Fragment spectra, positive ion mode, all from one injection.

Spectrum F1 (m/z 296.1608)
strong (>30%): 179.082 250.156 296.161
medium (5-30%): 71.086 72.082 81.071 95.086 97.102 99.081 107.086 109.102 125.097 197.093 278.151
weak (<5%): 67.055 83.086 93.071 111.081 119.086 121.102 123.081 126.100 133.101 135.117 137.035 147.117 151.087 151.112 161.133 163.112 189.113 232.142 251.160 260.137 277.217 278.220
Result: C14H22N3O4+; most likely C14H21N3O4 as [M+H]+. No structure assigned. Confidence 0.86. RT = 764 s.
Annotated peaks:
  67.055: C5H7+
  71.086: C5H11+
  72.082: C4H10N+
  81.071: C6H9+
  83.086: C6H11+
  93.071: C7H9+
  95.086: C7H11+
  97.102: C7H13+
  99.081: C6H11O+
  107.086: C8H11+
  109.102: C8H13+
  121.102: C9H13+
  125.097: C8H13O+
  179.082: C9H11N2O2+
  197.093: C9H13N2O3+ loss of C5H9NO
  250.156: C13H20N3O2+ loss of CH2O2
  278.151: C14H20N3O3+ loss of H2O
  296.161: C14H22N3O4+ precursor

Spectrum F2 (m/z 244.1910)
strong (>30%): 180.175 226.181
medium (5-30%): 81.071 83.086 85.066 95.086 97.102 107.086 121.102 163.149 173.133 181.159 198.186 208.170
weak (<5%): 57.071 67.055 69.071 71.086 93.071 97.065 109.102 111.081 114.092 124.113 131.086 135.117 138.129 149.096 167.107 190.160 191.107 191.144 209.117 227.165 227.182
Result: C13H26NO3+; most likely C13H25NO3 as [M+H]+. No structure assigned. Confidence 0.98. RT = 764 s.
Structure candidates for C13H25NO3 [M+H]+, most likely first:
  13-amino-13-oxotridecanoic acid, NC(=O)CCCCCCCCCCCC(=O)O (in silico): 0.21
  not listed: 0.79
Annotated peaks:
  81.071: C6H9+
  83.086: C6H11+
  85.066: C5H9O+
  95.086: C7H11+
  97.102: C7H13+
  107.086: C8H11+
  111.081: C7H11O+
  121.102: C9H13+
  163.149: C12H19+ loss of CH7NO3
  173.133: C13H17+ loss of H9NO3
  180.175: C12H22N+ loss of CH2O2 + H2O
  181.159: C12H21O+ loss of CH5NO2
  198.186: C12H24NO+ loss of CH2O2
  208.170: C13H22NO+ loss of 2 H2O
  226.181: C13H24NO2+ loss of H2O

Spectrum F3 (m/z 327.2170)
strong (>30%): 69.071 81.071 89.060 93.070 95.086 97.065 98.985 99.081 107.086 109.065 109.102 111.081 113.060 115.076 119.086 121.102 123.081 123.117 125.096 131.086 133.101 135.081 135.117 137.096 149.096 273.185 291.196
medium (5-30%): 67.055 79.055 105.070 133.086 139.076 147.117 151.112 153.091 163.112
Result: C18H31O5+; most likely C18H30O5 as [M+H]+. No structure assigned. Confidence 0.90. RT = 764 s.
Annotated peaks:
  67.055: C5H7+
  69.071: C5H9+
  79.055: C6H7+
  81.071: C6H9+
  93.070: C7H9+
  95.086: C7H11+
  97.065: C6H9O+
  99.081: C6H11O+
  105.070: C8H9+
  107.086: C8H11+
  109.065: C7H9O+
  109.102: C8H13+
  111.081: C7H11O+
  113.060: C6H9O2+
  115.076: C6H11O2+
  119.086: C9H11+
  121.102: C9H13+
  123.081: C8H11O+
  123.117: C9H15+
  125.096: C8H13O+
  131.086: C10H11+
  133.101: C10H13+
  135.081: C9H11O+
  135.117: C10H15+
  137.096: C9H13O+
  139.076: C8H11O2+
  147.117: C11H15+
  149.096: C10H13O+
  151.112: C10H15O+
  153.091: C9H13O2+
  163.112: C11H15O+
  273.185: C18H25O2+ loss of 3 H2O
  291.196: C18H27O3+ loss of 2 H2O

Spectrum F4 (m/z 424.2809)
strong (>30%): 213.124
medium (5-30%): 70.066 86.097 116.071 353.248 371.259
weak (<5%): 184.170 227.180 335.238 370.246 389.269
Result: C22H38N3O5+; most likely C22H37N3O5 as [M+H]+. No structure assigned. Class: Polypeptides. Confidence 0.99. RT = 765 s.
Annotated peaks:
  70.066: C4H8N+
  86.097: C5H12N+
  116.071: C5H10NO2+
  213.124: C10H17N2O3+
  353.248: C22H31N3O+•
  371.259: C22H33N3O2+•

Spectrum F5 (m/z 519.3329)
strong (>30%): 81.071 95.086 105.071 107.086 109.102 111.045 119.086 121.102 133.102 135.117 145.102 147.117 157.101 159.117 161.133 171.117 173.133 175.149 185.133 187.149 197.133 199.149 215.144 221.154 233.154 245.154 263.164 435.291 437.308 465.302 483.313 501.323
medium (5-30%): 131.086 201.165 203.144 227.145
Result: Tentative composition C30H47O7+. Confidence 0.88. RT = 766 s.
Annotated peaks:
  81.071: C6H9+
  95.086: C7H11+
  105.071: C8H9+
  107.086: C8H11+
  109.102: C8H13+
  111.045: C6H7O2+
  119.086: C9H11+
  121.102: C9H13+
  131.086: C10H11+
  133.102: C10H13+
  135.117: C10H15+
  145.102: C11H13+
  147.117: C11H15+
  157.101: C12H13+
  159.117: C12H15+
  161.133: C12H17+
  171.117: C13H15+
  173.133: C13H17+
  175.149: C13H19+
  185.133: C14H17+
  187.149: C14H19+
  197.133: C15H17+
  199.149: C15H19+
  201.165: C15H21+
  203.144: C14H19O+
  215.144: C15H19O+
  221.154: C14H21O2+
  227.145: C16H19O+
  233.154: C15H21O2+
  245.154: C16H21O2+
  263.164: C16H23O3+
  435.291: C29H39O3+ loss of CH8O4
  437.308: C29H41O3+ loss of CH6O4
  465.302: C30H41O4+ loss of 3 H2O
  483.313: C30H43O5+ loss of 2 H2O
  501.323: C30H45O6+ loss of H2O

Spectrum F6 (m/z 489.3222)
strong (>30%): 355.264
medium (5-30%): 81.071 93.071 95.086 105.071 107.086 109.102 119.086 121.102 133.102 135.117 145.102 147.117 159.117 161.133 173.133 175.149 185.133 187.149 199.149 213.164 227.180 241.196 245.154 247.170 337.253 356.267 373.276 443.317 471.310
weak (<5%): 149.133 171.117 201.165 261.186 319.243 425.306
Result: Tentative composition C29H45O6+. Confidence 0.81. RT = 768 s.
Annotated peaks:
  81.071: C6H9+
  93.071: C7H9+
  95.086: C7H11+
  105.071: C8H9+
  107.086: C8H11+
  109.102: C8H13+
  119.086: C9H11+
  121.102: C9H13+
  133.102: C10H13+
  135.117: C10H15+
  145.102: C11H13+
  147.117: C11H15+
  149.133: C11H17+
  159.117: C12H15+
  161.133: C12H17+
  171.117: C13H15+
  173.133: C13H17+
  175.149: C13H19+
  185.133: C14H17+
  187.149: C14H19+
  199.149: C15H19+
  201.165: C15H21+
  213.164: C16H21+
  227.180: C17H23+
  241.196: C18H25+
  245.154: C16H21O2+
  247.170: C16H23O2+
  261.186: C17H25O2+
  337.253: C24H33O+
  355.264: C24H35O2+
  373.276: C24H37O3+
  425.306: C28H41O3+ loss of CH2O2 + H2O
  443.317: C28H43O4+ loss of CH2O2

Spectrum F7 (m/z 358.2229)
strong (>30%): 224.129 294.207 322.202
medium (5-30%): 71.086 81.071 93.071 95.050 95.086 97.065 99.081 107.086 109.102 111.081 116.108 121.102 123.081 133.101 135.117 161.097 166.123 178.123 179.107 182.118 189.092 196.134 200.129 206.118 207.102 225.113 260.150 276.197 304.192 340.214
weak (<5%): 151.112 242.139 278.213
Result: The ion is C18H32NO6+. Confidence 0.96. RT = 771 s.
Annotated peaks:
  71.086: C5H11+
  81.071: C6H9+
  93.071: C7H9+
  95.050: C6H7O+
  95.086: C7H11+
  97.065: C6H9O+
  99.081: C6H11O+
  107.086: C8H11+
  109.102: C8H13+
  111.081: C7H11O+
  116.108: C6H14NO+
  121.102: C9H13+
  123.081: C8H11O+
  133.101: C10H13+
  135.117: C10H15+
  151.112: C10H15O+
  161.097: C11H13O+
  166.123: C10H16NO+
  178.123: C11H16NO+
  179.107: C11H15O2+
  182.118: C10H16NO2+
  189.092: C12H13O2+
  196.134: C11H18NO2+
  200.129: C10H18NO3+
  224.129: C12H18NO3+
  225.113: C12H17O4+
  242.139: C12H20NO4+
  260.150: C12H22NO5+ loss of C6H10O
  276.197: C17H26NO2+ loss of CH6O4
  278.213: C17H28NO2+ loss of CH4O4
  294.207: C17H28NO3+ loss of CH2O2 + H2O
  304.192: C18H26NO3+ loss of 3 H2O
  322.202: C18H28NO4+ loss of 2 H2O
  340.214: C18H30NO5+ loss of H2O

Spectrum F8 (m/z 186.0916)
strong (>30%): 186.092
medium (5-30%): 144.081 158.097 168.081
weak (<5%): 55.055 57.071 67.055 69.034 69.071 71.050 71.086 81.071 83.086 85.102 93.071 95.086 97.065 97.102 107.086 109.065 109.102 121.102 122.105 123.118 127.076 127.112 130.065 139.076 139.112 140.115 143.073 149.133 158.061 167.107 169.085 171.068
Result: C12H12NO+; most likely C12H11NO as [M+H]+. No structure assigned. Confidence 0.81. RT = 773 s.
Annotated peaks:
  55.055: C4H7+
  67.055: C5H7+
  69.034: C4H5O+
  71.050: C4H7O+
  81.071: C6H9+
  93.071: C7H9+ loss of C5H3NO
  109.065: C7H9O+ loss of C5H3N
  130.065: C9H8N+ loss of C3H4O
  143.073: C10H9N+•
  144.081: C10H10N+ loss of C2H2O
  158.097: C11H12N+ loss of CO
  168.081: C12H10N+ loss of H2O
  186.092: C12H12NO+ precursor

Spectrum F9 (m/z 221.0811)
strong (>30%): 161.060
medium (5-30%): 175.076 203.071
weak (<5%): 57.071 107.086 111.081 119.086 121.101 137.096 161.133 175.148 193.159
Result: The ion is C12H13O4+. Confidence 1.00. RT = 776 s.
Annotated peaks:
  161.060: C10H9O2+ loss of C2H4O2
  175.076: C11H11O2+ loss of CH2O2
  203.071: C12H11O3+ loss of H2O

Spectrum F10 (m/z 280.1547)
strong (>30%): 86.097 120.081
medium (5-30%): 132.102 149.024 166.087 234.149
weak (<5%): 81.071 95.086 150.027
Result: The ion is C15H22NO4+. Confidence 1.00. RT = 777 s.
Annotated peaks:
  86.097: C5H12N+
  120.081: C8H10N+
  132.102: C6H14NO2+
  149.024: C8H5O3+
  166.087: C9H12NO2+
  234.149: C14H20NO2+ loss of CH2O2

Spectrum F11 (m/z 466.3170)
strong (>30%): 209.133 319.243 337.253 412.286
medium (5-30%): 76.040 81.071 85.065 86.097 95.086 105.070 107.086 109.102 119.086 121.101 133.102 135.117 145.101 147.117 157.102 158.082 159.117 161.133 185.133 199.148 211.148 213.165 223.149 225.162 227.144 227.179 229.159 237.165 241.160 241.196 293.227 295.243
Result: Neutral formula C26H43NO6 ([M+H]+); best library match glycocholic acid, SMILES CC(CCC(=O)NCC(=O)O)C1CCC2C3C(O)CC4CC(O)CCC4(C)C3CC(O)C12C. RT = 777 s.
Annotated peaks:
  76.040: C2H6NO2+
  81.071: C6H9+
  85.065: C5H9O+
  95.086: C7H11+
  105.070: C8H9+
  107.086: C8H11+
  109.102: C8H13+
  119.086: C9H11+
  121.101: C9H13+
  133.102: C10H13+
  135.117: C10H15+
  145.101: C11H13+
  147.117: C11H15+
  157.102: C12H13+
  158.082: C7H12NO3+ (piece *C(C)CCC(=O)NCC(=O)O)
  159.117: C12H15+
  161.133: C12H17+
  185.133: C14H17+
  199.148: C15H19+
  209.133: C16H17+
  211.148: C16H19+
  213.165: C16H21+
  223.149: C17H19+
  227.144: C16H19O+
  237.165: C18H21+
  241.160: C17H21O+
  241.196: C18H25+
  319.243: C24H31+
  337.253: C24H33O+
  412.286: C26H38NO3+ loss of 3 H2O

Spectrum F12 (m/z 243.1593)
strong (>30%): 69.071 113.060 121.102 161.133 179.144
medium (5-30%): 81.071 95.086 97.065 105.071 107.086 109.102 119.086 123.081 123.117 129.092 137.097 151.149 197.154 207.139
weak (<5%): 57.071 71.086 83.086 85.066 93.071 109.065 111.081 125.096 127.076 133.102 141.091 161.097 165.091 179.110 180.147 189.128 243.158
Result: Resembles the [M+H]+ spectrum of FA 12:2;O2 (m/z 229.1434); the precursor differs by +CH2. 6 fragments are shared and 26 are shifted. Likely C13H22O4, observed as [M+H]+. The link is tentative. RT = 779 s.
Annotated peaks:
  57.071: C4H9+
  69.071: C5H9+
  71.086: C5H11+
  81.071: C6H9+
  83.086: C6H11+
  85.066: C5H9O+
  93.071: C7H9+
  95.086: C7H11+
  97.065: C6H9O+
  105.071: C8H9+
  107.086: C8H11+
  109.065: C7H9O+
  109.102: C8H13+
  111.081: C7H11O+
  113.060: C6H9O2+
  119.086: C9H11+
  121.102: C9H13+
  123.081: C8H11O+
  123.117: C9H15+
  127.076: C7H11O2+
  133.102: C10H13+
  137.097: C9H13O+
  141.091: C8H13O2+
  151.149: C11H19+ loss of C2H4O4
  161.133: C12H17+ loss of CH6O4
  179.144: C12H19O+ loss of CH2O2 + H2O
  189.128: C13H17O+ loss of 3 H2O
  197.154: C12H21O2+ loss of CH2O2
  207.139: C13H19O2+ loss of 2 H2O
  243.158: C13H23O4+ precursor

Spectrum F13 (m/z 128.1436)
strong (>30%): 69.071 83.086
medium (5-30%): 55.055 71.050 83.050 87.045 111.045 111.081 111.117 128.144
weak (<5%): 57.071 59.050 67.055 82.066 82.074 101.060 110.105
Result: The ion is C8H18N+. Confidence 1.00. RT = 780 s.
Annotated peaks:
  55.055: C4H7+ loss of C4H11N
  57.071: C4H9+ loss of C4H9N
  69.071: C5H9+ loss of C3H9N
  83.086: C6H11+ loss of C2H7N
  111.117: C8H15+ loss of NH3
  128.144: C8H18N+ precursor

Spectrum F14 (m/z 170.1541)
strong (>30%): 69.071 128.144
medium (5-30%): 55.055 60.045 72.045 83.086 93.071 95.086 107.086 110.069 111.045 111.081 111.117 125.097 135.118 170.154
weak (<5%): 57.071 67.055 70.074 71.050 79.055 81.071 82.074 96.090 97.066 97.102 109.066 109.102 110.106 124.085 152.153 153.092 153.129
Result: The ion is C10H20NO+. Possibly formed in the source. Confidence 0.99. RT = 780 s.
Annotated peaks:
  55.055: C4H7+
  60.045: C2H6NO+
  69.071: C5H9+
  72.045: C3H6NO+ loss of C7H14
  81.071: C6H9+ loss of C4H11NO
  83.086: C6H11+ loss of C4H9NO
  93.071: C7H9+ loss of C3H11NO
  95.086: C7H11+ loss of C3H9NO
  97.066: C6H9O+ loss of C4H11N
  107.086: C8H11+ loss of C2H9NO
  111.081: C7H11O+ loss of C3H9N
  111.117: C8H15+ loss of C2H5NO
  125.097: C8H13O+ loss of C2H7N
  128.144: C8H18N+ loss of C2H2O
  135.118: C10H15+ loss of H2O + NH3
  153.129: C10H17O+ loss of NH3
  170.154: C10H20NO+ precursor

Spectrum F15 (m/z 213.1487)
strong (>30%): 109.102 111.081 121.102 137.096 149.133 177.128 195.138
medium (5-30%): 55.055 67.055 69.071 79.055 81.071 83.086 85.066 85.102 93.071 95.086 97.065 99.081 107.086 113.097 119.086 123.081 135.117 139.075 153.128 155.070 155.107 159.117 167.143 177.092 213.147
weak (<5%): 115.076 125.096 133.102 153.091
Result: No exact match. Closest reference: 12-Hydroxy lauric acid, O=C(O)CCCCCCCCCCCO ([M+H-H2O]+ 199.1693), shifted by +13.9793 (+O -H2). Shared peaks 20, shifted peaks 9. That gives C12H21O3+. The link is tentative. RT = 781 s.
Annotated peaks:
  55.055: C4H7+
  67.055: C5H7+
  69.071: C5H9+
  79.055: C6H7+
  81.071: C6H9+
  83.086: C6H11+
  85.066: C5H9O+
  85.102: C6H13+
  93.071: C7H9+
  95.086: C7H11+
  97.065: C6H9O+
  99.081: C6H11O+
  107.086: C8H11+
  109.102: C8H13+
  111.081: C7H11O+
  113.097: C7H13O+
  115.076: C6H11O2+ loss of C6H10O
  121.102: C9H13+ loss of C3H8O3
  123.081: C8H11O+ loss of C4H10O2
  125.096: C8H13O+ loss of C4H8O2
  135.117: C10H15+ loss of C2H6O3
  137.096: C9H13O+ loss of C3H8O2
  139.075: C8H11O2+ loss of C4H10O
  153.091: C9H13O2+ loss of C3H8O
  153.128: C10H17O+ loss of C2H4O2
  177.128: C12H17O+ loss of 2 H2O
  195.138: C12H19O2+ loss of H2O
  213.147: C12H21O3+ precursor

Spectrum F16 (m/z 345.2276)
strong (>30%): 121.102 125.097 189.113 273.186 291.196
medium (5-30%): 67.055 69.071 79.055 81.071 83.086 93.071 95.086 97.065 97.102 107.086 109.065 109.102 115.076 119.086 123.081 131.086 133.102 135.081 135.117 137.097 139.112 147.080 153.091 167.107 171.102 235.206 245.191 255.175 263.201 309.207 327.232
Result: C18H33O6+; most likely C18H32O6 as [M+H]+. No structure assigned. Confidence 0.95. RT = 781 s.
Annotated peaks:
  67.055: C5H7+
  69.071: C5H9+
  79.055: C6H7+
  81.071: C6H9+
  83.086: C6H11+
  93.071: C7H9+
  95.086: C7H11+
  97.065: C6H9O+
  97.102: C7H13+
  107.086: C8H11+
  109.065: C7H9O+
  109.102: C8H13+
  115.076: C6H11O2+
  119.086: C9H11+
  121.102: C9H13+
  123.081: C8H11O+
  125.097: C8H13O+
  131.086: C10H11+
  133.102: C10H13+
  135.081: C9H11O+
  135.117: C10H15+
  137.097: C9H13O+
  139.112: C9H15O+
  147.080: C10H11O+
  153.091: C9H13O2+
  167.107: C10H15O2+
  171.102: C9H15O3+
  189.113: C9H17O4+
  235.206: C16H27O+
  245.191: C17H25O+
  255.175: C18H23O+ loss of H10O5
  263.201: C17H27O2+ loss of CH6O4
  273.186: C18H25O2+ loss of H8O4
  291.196: C18H27O3+ loss of 3 H2O
  309.207: C18H29O4+ loss of 2 H2O

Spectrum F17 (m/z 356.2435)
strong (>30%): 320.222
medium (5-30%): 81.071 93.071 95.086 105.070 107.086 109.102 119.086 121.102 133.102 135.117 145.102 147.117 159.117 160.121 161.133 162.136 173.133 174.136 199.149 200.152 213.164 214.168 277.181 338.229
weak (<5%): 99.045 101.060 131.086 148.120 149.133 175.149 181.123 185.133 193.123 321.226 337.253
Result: The ion is C19H34NO5+. Confidence 0.93. RT = 781 s.
Annotated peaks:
  81.071: C6H9+
  93.071: C7H9+
  95.086: C7H11+
  99.045: C5H7O2+
  101.060: C5H9O2+
  105.070: C8H9+
  107.086: C8H11+
  109.102: C8H13+
  119.086: C9H11+
  121.102: C9H13+
  131.086: C10H11+
  133.102: C10H13+
  135.117: C10H15+
  145.102: C11H13+
  147.117: C11H15+
  149.133: C11H17+
  159.117: C12H15+
  161.133: C12H17+
  173.133: C13H17+
  175.149: C13H19+
  181.123: C11H17O2+
  185.133: C14H17+
  193.123: C12H17O2+
  213.164: C16H21+
  277.181: C17H25O3+ loss of C2H9NO2
  320.222: C19H30NO3+ loss of 2 H2O

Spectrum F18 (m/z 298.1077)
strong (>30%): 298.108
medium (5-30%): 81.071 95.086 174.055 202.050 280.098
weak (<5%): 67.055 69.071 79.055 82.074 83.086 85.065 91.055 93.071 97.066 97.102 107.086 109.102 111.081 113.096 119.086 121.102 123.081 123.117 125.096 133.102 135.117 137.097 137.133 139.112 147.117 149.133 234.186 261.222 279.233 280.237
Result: C17H16NO4+; most likely C17H15NO4 as [M+H]+. No structure assigned. Confidence 0.85. RT = 782 s.
Annotated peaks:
  67.055: C5H7+
  69.071: C5H9+
  79.055: C6H7+
  81.071: C6H9+
  85.065: C5H9O+
  91.055: C7H7+
  93.071: C7H9+
  95.086: C7H11+
  97.066: C6H9O+
  107.086: C8H11+
  111.081: C7H11O+
  119.086: C9H11+
  123.081: C8H11O+
  174.055: C10H8NO2+
  202.050: C11H8NO3+ loss of C6H8O
  280.098: C17H14NO3+ loss of H2O
  298.108: C17H16NO4+ precursor

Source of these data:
Species: Mus musculus
Mass spectrometer: Q-Exactive
Study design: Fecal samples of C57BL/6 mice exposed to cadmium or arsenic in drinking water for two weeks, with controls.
Run details: method: nanoLC Q-Exactive positive DDA; strain: C57BL/6; material: feces; time: 2 weeks exposure; medium: drinking water
Dataset: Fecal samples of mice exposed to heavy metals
